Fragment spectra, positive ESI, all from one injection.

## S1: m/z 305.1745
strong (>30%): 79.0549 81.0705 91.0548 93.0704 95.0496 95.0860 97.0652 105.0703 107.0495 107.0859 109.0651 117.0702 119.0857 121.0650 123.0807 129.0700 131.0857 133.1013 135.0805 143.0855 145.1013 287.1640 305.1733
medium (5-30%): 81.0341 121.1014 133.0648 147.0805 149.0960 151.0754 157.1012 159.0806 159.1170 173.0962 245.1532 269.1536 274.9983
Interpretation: Level 3: related to the [M+H]+ ion of 4-Androsten-11beta-ol-3,17-dione, CC12CC(O)C3C(CCC4=CC(=O)CCC43C)C1CCC2=O, with +O -CH2 (+1.9793 Da). So [M+H]+ of C18H24O4. The formula is firmer than the structure. RT = 5.5 min.
Assigned peaks: 305.1733: precursor; 173.0962: C12H13O+ loss of C6H12O3; 159.1170: C12H15+ loss of C6H10O4; 159.0806: C11H11O+ loss of C7H14O3; 157.1012: C12H13+ loss of C6H12O4; 151.0754: C9H11O2+ loss of C9H14O2; 149.0960: C10H13O+ loss of C8H12O3; 147.0805: C10H11O+ loss of C8H14O3; 143.0855: C11H11+ loss of C7H14O4; 135.0805: C9H11O+ loss of C9H14O3; 133.0648: C9H9O+ loss of C9H16O3; 129.0700: C10H9+ loss of C8H16O4; 121.0650: C8H9O+ loss of C10H16O3; 119.0857: C9H11+ loss of C9H14O4; 117.0702: C9H9+ loss of C9H16O4; 109.0651: C7H9O+ loss of C11H16O3; 107.0859: C8H11+ loss of C10H14O4; 107.0495: C7H7O+ loss of C11H18O3; 105.0703: C8H9+; 97.0652: C6H9O+; 95.0860: C7H11+; 95.0496: C6H7O+; 93.0704: C7H9+; 91.0548: C7H7+; 81.0705: C6H9+; 81.0341: C5H5O+; 79.0549: C6H7+

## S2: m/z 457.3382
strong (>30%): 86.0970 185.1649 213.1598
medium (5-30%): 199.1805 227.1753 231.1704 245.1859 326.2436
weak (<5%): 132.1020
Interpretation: Ion C23H45N4O5+, likely [M+H]+ of C23H44N4O5; structure open. RT = 5.5 min.
Assigned peaks: 326.2436: C17H32N3O3+ loss of C6H13NO2; 245.1859: C12H25N2O3+; 231.1704: C11H23N2O3+; 227.1753: C12H23N2O2+; 213.1598: C11H21N2O2+; 199.1805: C11H23N2O+; 185.1649: C10H21N2O+; 132.1020: C6H14NO2+; 86.0970: C5H12N+

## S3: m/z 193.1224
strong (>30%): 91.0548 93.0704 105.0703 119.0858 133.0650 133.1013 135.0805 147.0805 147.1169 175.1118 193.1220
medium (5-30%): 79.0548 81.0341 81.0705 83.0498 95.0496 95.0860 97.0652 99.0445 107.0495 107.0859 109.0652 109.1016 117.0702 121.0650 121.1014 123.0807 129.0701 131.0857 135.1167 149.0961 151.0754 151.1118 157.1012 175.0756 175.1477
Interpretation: Ion formula C12H17O2+; adduct and structure open. RT = 5.3 min.
Assigned peaks: 193.1220: precursor; 175.1118: C12H15O+ loss of H2O; 157.1012: C12H13+ loss of 2 H2O; 151.1118: C10H15O+ loss of C2H2O; 151.0754: C9H11O2+ loss of C3H6; 149.0961: C10H13O+ loss of C2H4O; 147.1169: C11H15+ loss of CH2O2; 147.0805: C10H11O+ loss of C2H6O; 135.1167: C10H15+ loss of C2H2O2; 135.0805: C9H11O+ loss of C3H6O; 133.0650: C9H9O+ loss of C3H8O; 129.0701: C10H9+ loss of C2H8O2; 121.0650: C8H9O+ loss of C4H8O; 119.0858: C9H11+ loss of C3H6O2; 117.0702: C9H9+ loss of C3H8O2; 109.1016: C8H13+ loss of C4H4O2; 109.0652: C7H9O+ loss of C5H8O; 107.0859: C8H11+ loss of C4H6O2; 107.0495: C7H7O+ loss of C5H10O; 105.0703: C8H9+ loss of C4H8O2; 99.0445: C5H7O2+ loss of C7H10; 97.0652: C6H9O+ loss of C6H8O; 95.0860: C7H11+ loss of C5H6O2; 95.0496: C6H7O+ loss of C6H10O; 93.0704: C7H9+ loss of C5H8O2; 91.0548: C7H7+ loss of C5H10O2; 83.0498: C5H7O+ loss of C7H10O; 81.0705: C6H9+ loss of C6H8O2; 81.0341: C5H5O+ loss of C7H12O; 79.0548: C6H7+ loss of C6H10O2

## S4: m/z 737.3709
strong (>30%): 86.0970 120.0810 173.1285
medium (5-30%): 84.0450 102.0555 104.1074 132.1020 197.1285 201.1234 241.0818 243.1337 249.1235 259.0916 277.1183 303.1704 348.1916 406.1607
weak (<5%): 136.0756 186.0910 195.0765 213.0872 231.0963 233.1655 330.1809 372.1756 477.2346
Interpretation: Ion C34H53N6O12+, likely [M+H]+ of C34H52N6O12; structure open. RT = 5.6 min.
Assigned peaks: 406.1607: C19H24N3O7+; 348.1916: C18H26N3O4+; 303.1704: C17H23N2O3+; 277.1183: C14H17N2O4+; 249.1235: C13H17N2O3+; 243.1337: C11H19N2O4+; 241.0818: C10H13N2O5+; 201.1234: C9H17N2O3+; 197.1285: C10H17N2O2+; 173.1285: C8H17N2O2+; 132.1020: C6H14NO2+; 120.0810: C8H10N+; 104.1074: C5H14NO+; 102.0555: C4H8NO2+; 86.0970: C5H12N+; 84.0450: C4H6NO+

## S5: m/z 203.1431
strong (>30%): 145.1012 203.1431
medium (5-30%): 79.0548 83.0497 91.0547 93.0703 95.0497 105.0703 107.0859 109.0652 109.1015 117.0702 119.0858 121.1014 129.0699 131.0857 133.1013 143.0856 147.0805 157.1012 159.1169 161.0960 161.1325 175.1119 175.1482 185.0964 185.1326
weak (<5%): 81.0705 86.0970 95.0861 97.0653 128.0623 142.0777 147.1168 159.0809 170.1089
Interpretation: Ion formula C14H19O+; adduct and structure open. RT = 5.4 min.
Assigned peaks: 203.1431: precursor; 185.1326: C14H17+ loss of H2O; 175.1482: C13H19+ loss of CO; 175.1119: C12H15O+ loss of C2H4; 161.1325: C12H17+ loss of C2H2O; 161.0960: C11H13O+ loss of C3H6; 159.1169: C12H15+ loss of C2H4O; 159.0809: C11H11O+ loss of C3H8; 157.1012: C12H13+ loss of C2H6O; 147.1168: C11H15+ loss of C3H4O; 147.0805: C10H11O+ loss of C4H8; 143.0856: C11H11+ loss of C3H8O; 129.0699: C10H9+ loss of C4H10O; 119.0858: C9H11+ loss of C5H8O; 117.0702: C9H9+ loss of C5H10O; 109.1015: C8H13+ loss of C6H6O; 109.0652: C7H9O+ loss of C7H10; 107.0859: C8H11+ loss of C6H8O; 105.0703: C8H9+ loss of C6H10O; 97.0653: C6H9O+ loss of C8H10; 95.0861: C7H11+ loss of C7H8O; 95.0497: C6H7O+ loss of C8H12; 93.0703: C7H9+ loss of C7H10O; 91.0547: C7H7+ loss of C7H12O; 83.0497: C5H7O+ loss of C9H12; 81.0705: C6H9+ loss of C8H10O; 79.0548: C6H7+ loss of C8H12O

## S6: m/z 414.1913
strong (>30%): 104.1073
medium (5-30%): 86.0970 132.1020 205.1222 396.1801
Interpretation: Level 4: C23H28NO6+. RT = 5.5 min.
Assigned peaks: 396.1801: C23H26NO5+ loss of H2O; 205.1222: C13H17O2+; 132.1020: C6H14NO2+; 104.1073: C5H14NO+; 86.0970: C5H12N+

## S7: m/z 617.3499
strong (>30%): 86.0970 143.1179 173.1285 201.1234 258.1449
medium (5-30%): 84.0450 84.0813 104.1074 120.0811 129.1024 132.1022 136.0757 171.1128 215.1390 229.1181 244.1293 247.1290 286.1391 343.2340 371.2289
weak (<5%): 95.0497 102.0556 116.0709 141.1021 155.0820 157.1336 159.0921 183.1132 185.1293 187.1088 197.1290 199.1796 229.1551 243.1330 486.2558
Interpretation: Ion C27H49N6O10+, likely [M+H]+ of C27H48N6O10; structure open. RT = 5.3 min.
Assigned peaks: 486.2558: C21H36N5O8+ loss of C6H13NO2; 343.2340: C16H31N4O4+; 286.1391: C10H18N6O4+•; 258.1449: C11H20N3O4+; 247.1290: C10H19N2O5+; 244.1293: C10H18N3O4+; 229.1181: C10H17N2O4+; 215.1390: C10H19N2O3+; 201.1234: C9H17N2O3+; 183.1132: C9H15N2O2+; 173.1285: C8H17N2O2+; 171.1128: C8H15N2O2+; 143.1179: C7H15N2O+; 136.0757: C8H10NO+; 132.1022: C6H14NO2+; 129.1024: C6H13N2O+; 120.0811: C8H10N+; 116.0709: C5H10NO2+; 104.1074: C5H14NO+; 102.0556: C4H8NO2+; 86.0970: C5H12N+; 84.0813: C5H10N+; 84.0450: C4H6NO+

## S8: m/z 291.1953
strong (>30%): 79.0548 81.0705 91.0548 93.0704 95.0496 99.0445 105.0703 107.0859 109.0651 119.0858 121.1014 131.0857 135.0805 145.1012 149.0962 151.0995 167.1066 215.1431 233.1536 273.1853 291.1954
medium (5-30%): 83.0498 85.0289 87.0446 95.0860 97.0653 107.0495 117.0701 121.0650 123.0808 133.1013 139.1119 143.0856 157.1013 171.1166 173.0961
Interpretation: Ion formula C18H27O3+; adduct and structure open. RT = 5.6 min.
Assigned peaks: 291.1954: precursor; 273.1853: C18H25O2+ loss of H2O; 233.1536: C15H21O2+ loss of C3H6O; 215.1431: C15H19O+ loss of C3H8O2; 173.0961: C12H13O+ loss of C6H14O2; 171.1166: C13H15+ loss of C5H12O3; 167.1066: C10H15O2+ loss of C8H12O; 157.1013: C12H13+ loss of C6H14O3; 149.0962: C10H13O+ loss of C8H14O2; 143.0856: C11H11+ loss of C7H16O3; 139.1119: C9H15O+ loss of C9H12O2; 135.0805: C9H11O+ loss of C9H16O2; 121.0650: C8H9O+ loss of C10H18O2; 119.0858: C9H11+ loss of C9H16O3; 117.0701: C9H9+ loss of C9H18O3; 109.0651: C7H9O+ loss of C11H18O2; 107.0859: C8H11+ loss of C10H16O3; 107.0495: C7H7O+ loss of C11H20O2; 105.0703: C8H9+ loss of C10H18O3; 99.0445: C5H7O2+ loss of C13H20O; 97.0653: C6H9O+ loss of C12H18O2; 95.0860: C7H11+ loss of C11H16O3; 95.0496: C6H7O+ loss of C12H20O2; 93.0704: C7H9+ loss of C11H18O3; 91.0548: C7H7+; 87.0446: C4H7O2+; 85.0289: C4H5O2+; 83.0498: C5H7O+; 81.0705: C6H9+; 79.0548: C6H7+

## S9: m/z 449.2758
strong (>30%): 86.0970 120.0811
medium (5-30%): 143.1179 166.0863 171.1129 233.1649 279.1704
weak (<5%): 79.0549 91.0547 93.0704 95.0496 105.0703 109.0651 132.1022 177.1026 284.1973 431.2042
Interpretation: Ion C23H37N4O5+, likely [M+H]+ of C23H36N4O5; structure open. Class: Polypeptides. RT = 5.7 min.
Assigned peaks: 284.1973: C14H26N3O3+ loss of C9H11NO2; 279.1704: C15H23N2O3+ loss of C8H14N2O2; 233.1649: C14H21N2O+; 177.1026: C10H13N2O+; 171.1129: C8H15N2O2+; 166.0863: C9H12NO2+; 143.1179: C7H15N2O+; 132.1022: C6H14NO2+; 120.0811: C8H10N+; 86.0970: C5H12N+

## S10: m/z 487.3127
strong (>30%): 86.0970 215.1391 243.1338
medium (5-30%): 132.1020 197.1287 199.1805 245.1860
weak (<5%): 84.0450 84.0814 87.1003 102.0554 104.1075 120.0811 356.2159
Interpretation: Ion C23H43N4O7+, likely [M+H]+ of C23H42N4O7; structure open. RT = 5.3 min.
Assigned peaks: 245.1860: C12H25N2O3+; 243.1338: C11H19N2O4+; 215.1391: C10H19N2O3+; 199.1805: C11H23N2O+; 197.1287: C10H17N2O2+; 132.1020: C6H14NO2+; 102.0554: C4H8NO2+; 86.0970: C5H12N+; 84.0450: C4H6NO+

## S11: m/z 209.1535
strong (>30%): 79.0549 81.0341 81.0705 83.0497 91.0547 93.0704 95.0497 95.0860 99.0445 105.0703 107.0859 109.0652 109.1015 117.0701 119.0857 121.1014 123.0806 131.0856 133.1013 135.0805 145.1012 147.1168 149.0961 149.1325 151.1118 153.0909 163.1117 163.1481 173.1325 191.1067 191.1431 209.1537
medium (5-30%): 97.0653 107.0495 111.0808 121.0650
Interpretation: Ion formula C13H21O2+; adduct and structure open. RT = 5.6 min.
Assigned peaks: 209.1537: precursor; 191.1431: C13H19O+ loss of H2O; 173.1325: C13H17+ loss of 2 H2O; 163.1481: C12H19+ loss of CH2O2; 163.1117: C11H15O+ loss of C2H6O; 153.0909: C9H13O2+ loss of C4H8; 151.1118: C10H15O+ loss of C3H6O; 149.1325: C11H17+ loss of C2H4O2; 149.0961: C10H13O+ loss of C3H8O; 147.1168: C11H15+ loss of C2H6O2; 135.0805: C9H11O+ loss of C4H10O; 121.0650: C8H9O+ loss of C5H12O; 119.0857: C9H11+ loss of C4H10O2; 111.0808: C7H11O+ loss of C6H10O; 109.1015: C8H13+ loss of C5H8O2; 109.0652: C7H9O+ loss of C6H12O; 107.0859: C8H11+ loss of C5H10O2; 107.0495: C7H7O+ loss of C6H14O; 105.0703: C8H9+ loss of C5H12O2; 99.0445: C5H7O2+ loss of C8H14; 97.0653: C6H9O+ loss of C7H12O; 95.0860: C7H11+ loss of C6H10O2; 95.0497: C6H7O+ loss of C7H14O; 93.0704: C7H9+ loss of C6H12O2; 91.0547: C7H7+ loss of C6H14O2; 83.0497: C5H7O+ loss of C8H14O; 81.0705: C6H9+ loss of C7H12O2; 81.0341: C5H5O+ loss of C8H16O; 79.0549: C6H7+ loss of C7H14O2

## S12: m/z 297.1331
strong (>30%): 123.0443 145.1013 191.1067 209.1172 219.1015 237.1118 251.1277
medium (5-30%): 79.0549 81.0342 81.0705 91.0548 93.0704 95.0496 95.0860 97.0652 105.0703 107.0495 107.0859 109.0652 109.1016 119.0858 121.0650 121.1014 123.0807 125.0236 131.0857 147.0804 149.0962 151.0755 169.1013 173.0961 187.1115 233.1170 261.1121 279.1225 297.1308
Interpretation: Ion C15H21O6+, likely [M+H]+ of C15H20O6; structure open. RT = 5.3 min.
Assigned peaks: 297.1308: precursor; 279.1225: C15H19O5+ loss of H2O; 261.1121: C15H17O4+ loss of 2 H2O; 251.1277: C14H19O4+ loss of CH2O2; 237.1118: C13H17O4+ loss of C2H4O2; 233.1170: C14H17O3+ loss of CH2O2 + H2O; 219.1015: C13H15O3+ loss of C2H6O3; 209.1172: C12H17O3+ loss of C3H4O3; 191.1067: C12H15O2+ loss of C3H6O4; 187.1115: C13H15O+ loss of C2H6O5; 173.0961: C12H13O+ loss of C3H8O5; 169.1013: C13H13+ loss of C2H8O6; 151.0755: C9H11O2+ loss of C6H10O4; 149.0962: C10H13O+ loss of C5H8O5; 147.0804: C10H11O+ loss of C5H10O5; 125.0236: C6H5O3+ loss of C9H16O3; 123.0443: C7H7O2+ loss of C8H14O4; 121.0650: C8H9O+ loss of C7H12O5; 119.0858: C9H11+ loss of C6H10O6; 109.1016: C8H13+ loss of C7H8O6; 109.0652: C7H9O+ loss of C8H12O5; 107.0859: C8H11+ loss of C7H10O6; 107.0495: C7H7O+ loss of C8H14O5; 105.0703: C8H9+ loss of C7H12O6; 97.0652: C6H9O+; 95.0860: C7H11+; 95.0496: C6H7O+; 93.0704: C7H9+; 91.0548: C7H7+; 81.0705: C6H9+; 81.0342: C5H5O+; 79.0549: C6H7+

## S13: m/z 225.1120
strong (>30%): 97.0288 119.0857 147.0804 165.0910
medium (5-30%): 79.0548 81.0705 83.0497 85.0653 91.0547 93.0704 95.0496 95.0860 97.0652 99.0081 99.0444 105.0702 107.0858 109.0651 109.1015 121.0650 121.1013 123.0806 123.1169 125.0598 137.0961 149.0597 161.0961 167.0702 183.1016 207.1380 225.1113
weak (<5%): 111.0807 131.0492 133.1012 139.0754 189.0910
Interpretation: Ion formula C12H17O4+; adduct and structure open. RT = 5.6 min.
Assigned peaks: 225.1113: precursor; 189.0910: C12H13O2+ loss of 2 H2O; 183.1016: C10H15O3+ loss of C2H2O; 167.0702: C9H11O3+ loss of C3H6O; 165.0910: C10H13O2+ loss of C2H4O2; 161.0961: C11H13O+ loss of CH2O2 + H2O; 149.0597: C9H9O2+ loss of C3H8O2; 147.0804: C10H11O+ loss of C2H6O3; 139.0754: C8H11O2+ loss of C4H6O2; 137.0961: C9H13O+ loss of C3H4O3; 131.0492: C9H7O+ loss of C3H10O3; 125.0598: C7H9O2+ loss of C5H8O2; 123.1169: C9H15+ loss of C3H2O4; 121.0650: C8H9O+ loss of C4H8O3; 119.0857: C9H11+ loss of C3H6O4; 111.0807: C7H11O+ loss of C5H6O3; 109.1015: C8H13+ loss of C4H4O4; 109.0651: C7H9O+ loss of C5H8O3; 107.0858: C8H11+ loss of C4H6O4; 105.0702: C8H9+ loss of C4H8O4; 99.0444: C5H7O2+ loss of C7H10O2; 99.0081: C4H3O3+ loss of C8H14O; 97.0652: C6H9O+ loss of C6H8O3; 97.0288: C5H5O2+ loss of C7H12O2; 95.0860: C7H11+ loss of C5H6O4; 95.0496: C6H7O+ loss of C6H10O3; 93.0704: C7H9+ loss of C5H8O4; 91.0547: C7H7+ loss of C5H10O4; 85.0653: C5H9O+ loss of C7H8O3; 83.0497: C5H7O+ loss of C7H10O3; 81.0705: C6H9+ loss of C6H8O4; 79.0548: C6H7+ loss of C6H10O4

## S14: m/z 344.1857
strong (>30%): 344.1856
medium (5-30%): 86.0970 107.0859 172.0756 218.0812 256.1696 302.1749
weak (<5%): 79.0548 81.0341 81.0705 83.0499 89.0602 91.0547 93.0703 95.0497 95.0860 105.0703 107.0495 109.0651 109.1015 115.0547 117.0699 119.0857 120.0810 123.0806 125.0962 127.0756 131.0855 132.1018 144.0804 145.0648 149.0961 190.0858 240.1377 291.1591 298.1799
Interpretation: Ion formula C20H26NO4+; adduct and structure open. RT = 5.4 min.
Assigned peaks: 344.1856: precursor; 302.1749: C18H24NO3+ loss of C2H2O; 298.1799: C19H24NO2+ loss of CH2O2; 291.1591: C17H23O4+ loss of C3H3N; 256.1696: C17H22NO+ loss of C3H4O3; 240.1377: C16H18NO+ loss of C4H8O3; 218.0812: C12H12NO3+ loss of C8H14O; 190.0858: C11H12NO2+ loss of C9H14O2; 172.0756: C11H10NO+ loss of C9H16O3; 149.0961: C10H13O+ loss of C10H13NO3; 145.0648: C10H9O+ loss of C10H17NO3; 144.0804: C10H10N+; 132.1018: C6H14NO2+; 127.0756: C7H11O2+; 125.0962: C8H13O+; 120.0810: C8H10N+; 119.0857: C9H11+; 117.0699: C9H9+; 115.0547: C9H7+; 109.1015: C8H13+; 109.0651: C7H9O+; 107.0859: C8H11+; 107.0495: C7H7O+; 105.0703: C8H9+; 95.0860: C7H11+; 95.0497: C6H7O+; 93.0703: C7H9+; 91.0547: C7H7+; 86.0970: C5H12N+; 83.0499: C5H7O+; 81.0705: C6H9+; 81.0341: C5H5O+; 79.0548: C6H7+

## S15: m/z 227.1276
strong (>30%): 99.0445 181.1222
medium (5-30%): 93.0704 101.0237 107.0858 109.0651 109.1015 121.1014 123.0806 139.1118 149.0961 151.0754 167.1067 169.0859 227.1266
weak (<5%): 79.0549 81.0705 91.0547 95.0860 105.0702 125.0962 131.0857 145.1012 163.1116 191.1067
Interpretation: Ion C12H19O4+, likely [M+H]+ of C12H18O4; structure open. RT = 5.6 min.
Assigned peaks: 227.1266: precursor; 181.1222: C11H17O2+ loss of CH2O2; 169.0859: C9H13O3+ loss of C3H6O; 167.1067: C10H15O2+ loss of C2H4O2; 151.0754: C9H11O2+ loss of C3H8O2; 149.0961: C10H13O+ loss of C2H6O3; 139.1118: C9H15O+ loss of C3H4O3; 109.1015: C8H13+ loss of C4H6O4; 109.0651: C7H9O+ loss of C5H10O3; 107.0858: C8H11+ loss of C4H8O4; 105.0702: C8H9+ loss of C4H10O4; 101.0237: C4H5O3+ loss of C8H14O; 99.0445: C5H7O2+ loss of C7H12O2; 95.0860: C7H11+ loss of C5H8O4; 93.0704: C7H9+ loss of C5H10O4

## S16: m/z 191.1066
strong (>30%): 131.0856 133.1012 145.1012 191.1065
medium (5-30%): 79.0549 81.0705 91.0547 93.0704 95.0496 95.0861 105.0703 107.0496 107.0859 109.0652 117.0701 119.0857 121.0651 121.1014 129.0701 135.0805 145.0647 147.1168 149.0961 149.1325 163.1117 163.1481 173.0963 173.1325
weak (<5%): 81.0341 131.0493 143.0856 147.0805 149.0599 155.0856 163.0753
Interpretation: Ion formula C12H15O2+; adduct and structure open. RT = 5.4 min.
Assigned peaks: 191.1065: precursor; 173.0963: C12H13O+ loss of H2O; 163.1117: C11H15O+ loss of CO; 149.0961: C10H13O+ loss of C2H2O; 147.1168: C11H15+ loss of CO2; 147.0805: C10H11O+ loss of C2H4O; 145.0647: C10H9O+ loss of C2H6O; 135.0805: C9H11O+ loss of C3H4O; 129.0701: C10H9+ loss of C2H6O2; 121.0651: C8H9O+ loss of C4H6O; 119.0857: C9H11+ loss of C3H4O2; 117.0701: C9H9+ loss of C3H6O2; 109.0652: C7H9O+ loss of C5H6O; 107.0859: C8H11+ loss of C4H4O2; 107.0496: C7H7O+ loss of C5H8O; 105.0703: C8H9+ loss of C4H6O2; 95.0861: C7H11+ loss of C5H4O2; 95.0496: C6H7O+ loss of C6H8O; 93.0704: C7H9+ loss of C5H6O2; 91.0547: C7H7+ loss of C5H8O2; 81.0705: C6H9+ loss of C6H6O2; 79.0549: C6H7+ loss of C6H8O2

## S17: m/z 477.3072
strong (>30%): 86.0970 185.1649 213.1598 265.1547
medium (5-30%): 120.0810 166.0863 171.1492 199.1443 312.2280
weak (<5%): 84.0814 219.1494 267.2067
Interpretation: Ion C25H41N4O5+, likely [M+H]+ of C25H40N4O5; structure open. RT = 5.3 min.
Assigned peaks: 312.2280: C16H30N3O3+ loss of C9H11NO2; 267.2067: C15H27N2O2+; 265.1547: C14H21N2O3+; 219.1494: C13H19N2O+; 213.1598: C11H21N2O2+; 199.1443: C10H19N2O2+; 185.1649: C10H21N2O+; 171.1492: C9H19N2O+; 166.0863: C9H12NO2+; 120.0810: C8H10N+; 86.0970: C5H12N+; 84.0814: C5H10N+
Ranked candidates for C25H40N4O5 [M+H]+: CC(C)CC(N)C(=O)NC(C(=O)NC(C(=O)NC(Cc1ccccc1)C(=O)O)C(C)C)C(C)C (in silico) (0.11); CCC(C)C(N)C(=O)NC(C(=O)NC(C(=O)NC(Cc1ccccc1)C(=O)O)C(C)C)C(C)C (in silico) (0.07); none of these (0.82)

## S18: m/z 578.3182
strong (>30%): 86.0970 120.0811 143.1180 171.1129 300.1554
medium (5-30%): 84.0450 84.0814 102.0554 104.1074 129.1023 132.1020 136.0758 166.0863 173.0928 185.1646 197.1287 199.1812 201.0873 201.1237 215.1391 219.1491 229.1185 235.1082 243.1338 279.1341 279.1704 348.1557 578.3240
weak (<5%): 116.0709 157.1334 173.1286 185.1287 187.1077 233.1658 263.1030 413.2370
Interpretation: Ion C28H44N5O8+, likely [M+H]+ of C28H43N5O8; structure open. RT = 5.4 min.
Assigned peaks: 578.3240: precursor; 348.1557: C17H22N3O5+; 300.1554: C13H22N3O5+; 279.1704: C15H23N2O3+; 279.1341: C14H19N2O4+; 263.1030: C13H15N2O4+; 243.1338: C11H19N2O4+; 235.1082: C12H15N2O3+; 233.1658: C14H21N2O+; 229.1185: C10H17N2O4+; 219.1491: C13H19N2O+; 215.1391: C10H19N2O3+; 201.1237: C9H17N2O3+; 201.0873: C8H13N2O4+; 199.1812: C11H23N2O+; 197.1287: C10H17N2O2+; 187.1077: C8H15N2O3+; 185.1646: C10H21N2O+; 185.1287: C9H17N2O2+; 173.1286: C8H17N2O2+; 173.0928: C7H13N2O3+; 171.1129: C8H15N2O2+; 166.0863: C9H12NO2+; 157.1334: C8H17N2O+; 143.1180: C7H15N2O+; 136.0758: C8H10NO+; 132.1020: C6H14NO2+; 129.1023: C6H13N2O+; 120.0811: C8H10N+; 116.0709: C5H10NO2+; 104.1074: C5H14NO+; 102.0554: C4H8NO2+; 86.0970: C5H12N+; 84.0814: C5H10N+; 84.0450: C4H6NO+

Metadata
Source given for the study: environmental samples
Mass spectrometer: Q Exactive
Sample: setting: sea foam; extract: PPL solid-phase extraction; material: seawater dissolved organic matter; method: positive mode
Study: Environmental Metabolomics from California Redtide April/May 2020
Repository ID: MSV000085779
